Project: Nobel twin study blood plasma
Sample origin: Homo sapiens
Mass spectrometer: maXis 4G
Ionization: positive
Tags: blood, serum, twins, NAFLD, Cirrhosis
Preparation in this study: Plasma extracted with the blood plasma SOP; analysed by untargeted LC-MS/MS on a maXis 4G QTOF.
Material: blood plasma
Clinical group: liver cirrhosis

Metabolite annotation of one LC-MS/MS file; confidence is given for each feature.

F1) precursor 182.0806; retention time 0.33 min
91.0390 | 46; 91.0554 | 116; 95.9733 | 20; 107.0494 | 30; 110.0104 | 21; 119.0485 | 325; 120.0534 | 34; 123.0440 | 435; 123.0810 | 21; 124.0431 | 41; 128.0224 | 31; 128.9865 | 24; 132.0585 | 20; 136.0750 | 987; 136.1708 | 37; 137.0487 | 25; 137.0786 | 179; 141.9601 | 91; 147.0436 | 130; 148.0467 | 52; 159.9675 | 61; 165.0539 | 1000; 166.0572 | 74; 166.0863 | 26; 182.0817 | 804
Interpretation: Tyrosine, C9H11NO3, [M+H]+, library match (level 2). SMILES NC(Cc1ccc(O)cc1)C(=O)O. Compound class: Organic acids and derivatives / Carboxylic acids and derivatives.
Fragment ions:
- 119.0485: C8H7O+
- 123.0440: C7H7O2+
- 136.0750: C8H10NO+
- 147.0436: C9H7O2+
- 165.0539: C9H9O3+
- 182.0817: precursor

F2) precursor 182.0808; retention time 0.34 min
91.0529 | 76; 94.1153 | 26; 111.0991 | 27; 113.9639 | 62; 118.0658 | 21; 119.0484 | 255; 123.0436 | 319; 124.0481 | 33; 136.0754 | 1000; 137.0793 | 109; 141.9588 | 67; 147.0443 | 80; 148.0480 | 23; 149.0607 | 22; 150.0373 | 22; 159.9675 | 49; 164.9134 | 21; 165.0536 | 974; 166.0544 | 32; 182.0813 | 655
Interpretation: Tyrosine, C9H11NO3, [M+H]+, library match (level 2). SMILES c1cc(CC(N)C(=O)O)ccc1O. (Carboxylic acids and derivatives).
Fragment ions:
- 91.0529: C7H7+
- 119.0484: C8H7O+
- 123.0436: C7H7O2+
- 136.0754: C8H10NO+
- 147.0443: C9H7O2+
- 165.0536: C9H9O3+
- 182.0813: precursor

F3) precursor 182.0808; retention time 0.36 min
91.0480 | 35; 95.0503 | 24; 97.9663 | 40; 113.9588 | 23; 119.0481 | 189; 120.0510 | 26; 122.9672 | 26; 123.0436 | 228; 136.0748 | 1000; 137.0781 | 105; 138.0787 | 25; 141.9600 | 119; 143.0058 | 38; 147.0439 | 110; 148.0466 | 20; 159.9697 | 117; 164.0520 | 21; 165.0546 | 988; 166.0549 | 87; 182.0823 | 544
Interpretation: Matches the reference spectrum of Tyrosine. Formula C9H11NO3, ion [M+H]+, structure NC(Cc1ccc(O)cc1)C(=O)O. Belongs to Carboxylic acids and derivatives.
Fragment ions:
- 119.0481: C8H7O+
- 123.0436: C7H7O2+
- 136.0748: C8H10NO+
- 147.0439: C9H7O2+
- 165.0546: C9H9O3+
- 182.0823: precursor

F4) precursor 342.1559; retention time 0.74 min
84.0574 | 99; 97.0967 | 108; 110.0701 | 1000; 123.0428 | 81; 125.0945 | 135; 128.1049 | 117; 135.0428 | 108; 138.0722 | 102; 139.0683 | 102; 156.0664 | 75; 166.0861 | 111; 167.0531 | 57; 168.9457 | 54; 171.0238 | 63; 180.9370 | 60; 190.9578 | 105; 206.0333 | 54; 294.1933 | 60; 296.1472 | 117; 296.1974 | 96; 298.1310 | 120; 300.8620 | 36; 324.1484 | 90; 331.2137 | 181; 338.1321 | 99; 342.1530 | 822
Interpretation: Composition C17H20N5O3+; not identified further. Confidence 0.90.
Fragment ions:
- 110.0701: C5H8N3+
- 123.0428: C7H7O2+
- 135.0428: C8H7O2+
- 166.0861: C9H12NO2+
- 342.1530: precursor

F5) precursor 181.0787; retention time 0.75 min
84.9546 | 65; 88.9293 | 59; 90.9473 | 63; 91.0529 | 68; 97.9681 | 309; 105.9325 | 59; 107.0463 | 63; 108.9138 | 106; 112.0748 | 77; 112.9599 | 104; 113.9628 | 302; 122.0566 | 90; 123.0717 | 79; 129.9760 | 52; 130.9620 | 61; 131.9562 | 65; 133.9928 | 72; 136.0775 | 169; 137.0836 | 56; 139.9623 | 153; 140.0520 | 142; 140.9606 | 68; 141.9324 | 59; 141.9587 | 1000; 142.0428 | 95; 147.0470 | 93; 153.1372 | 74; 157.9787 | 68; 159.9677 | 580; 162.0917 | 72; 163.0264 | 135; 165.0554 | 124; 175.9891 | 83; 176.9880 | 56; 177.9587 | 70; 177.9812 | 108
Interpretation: No confident match or formula.

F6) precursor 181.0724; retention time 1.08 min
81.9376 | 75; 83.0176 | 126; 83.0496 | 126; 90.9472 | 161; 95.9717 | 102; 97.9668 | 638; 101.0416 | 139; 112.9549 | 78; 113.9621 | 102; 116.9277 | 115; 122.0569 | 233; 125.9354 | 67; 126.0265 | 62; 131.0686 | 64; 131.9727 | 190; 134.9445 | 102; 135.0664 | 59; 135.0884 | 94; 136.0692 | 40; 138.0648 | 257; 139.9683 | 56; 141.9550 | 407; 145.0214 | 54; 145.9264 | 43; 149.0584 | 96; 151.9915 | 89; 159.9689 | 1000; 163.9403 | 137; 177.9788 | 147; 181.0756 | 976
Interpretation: Unknown.

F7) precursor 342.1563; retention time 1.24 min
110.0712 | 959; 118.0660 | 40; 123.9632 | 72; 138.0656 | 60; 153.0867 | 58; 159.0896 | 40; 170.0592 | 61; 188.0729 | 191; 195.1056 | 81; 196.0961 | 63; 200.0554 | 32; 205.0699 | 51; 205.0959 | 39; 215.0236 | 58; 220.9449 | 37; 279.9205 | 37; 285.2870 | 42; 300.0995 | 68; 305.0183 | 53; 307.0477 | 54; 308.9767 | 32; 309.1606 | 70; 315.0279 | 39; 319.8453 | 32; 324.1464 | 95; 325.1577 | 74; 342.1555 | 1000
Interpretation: Composition C17H20N5O3+; not identified further. Likely class: Carboxylic acids and derivatives. Confidence 0.95.
Fragment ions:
- 110.0712: C5H8N3+
- 138.0656: C6H8N3O+
- 170.0592: C11H8NO+
- 196.0961: C10H14NO3+
- 205.0959: C11H13N2O2+
- 342.1555: precursor

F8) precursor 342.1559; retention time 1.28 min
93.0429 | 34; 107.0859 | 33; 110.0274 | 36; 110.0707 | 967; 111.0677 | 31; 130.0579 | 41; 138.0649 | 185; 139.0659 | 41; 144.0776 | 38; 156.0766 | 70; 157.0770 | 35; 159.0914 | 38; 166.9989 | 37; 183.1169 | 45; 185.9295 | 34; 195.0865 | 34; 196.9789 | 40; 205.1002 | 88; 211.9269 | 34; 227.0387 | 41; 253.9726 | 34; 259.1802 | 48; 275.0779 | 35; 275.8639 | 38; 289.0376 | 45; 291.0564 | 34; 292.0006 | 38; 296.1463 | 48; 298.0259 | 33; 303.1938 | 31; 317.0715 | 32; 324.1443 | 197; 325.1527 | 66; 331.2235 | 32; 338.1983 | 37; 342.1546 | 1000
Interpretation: C17H19N5O3, [M+H]+: His Trp from METLIN or an isomer (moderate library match). NC(Cc1c[nH]cn1)C(=O)NC(Cc1c[nH]c2ccccc12)C(=O)O. Class: Organic acids and derivatives / Carboxylic acids and derivatives.
Fragment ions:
- 110.0707: C5H8N3+
- 138.0649: C6H8N3O+
- 156.0766: C6H10N3O2+
- 159.0914: C10H11N2+
- 195.0865: C8H11N4O2+
- 324.1443: C17H18N5O2+
- 342.1546: precursor
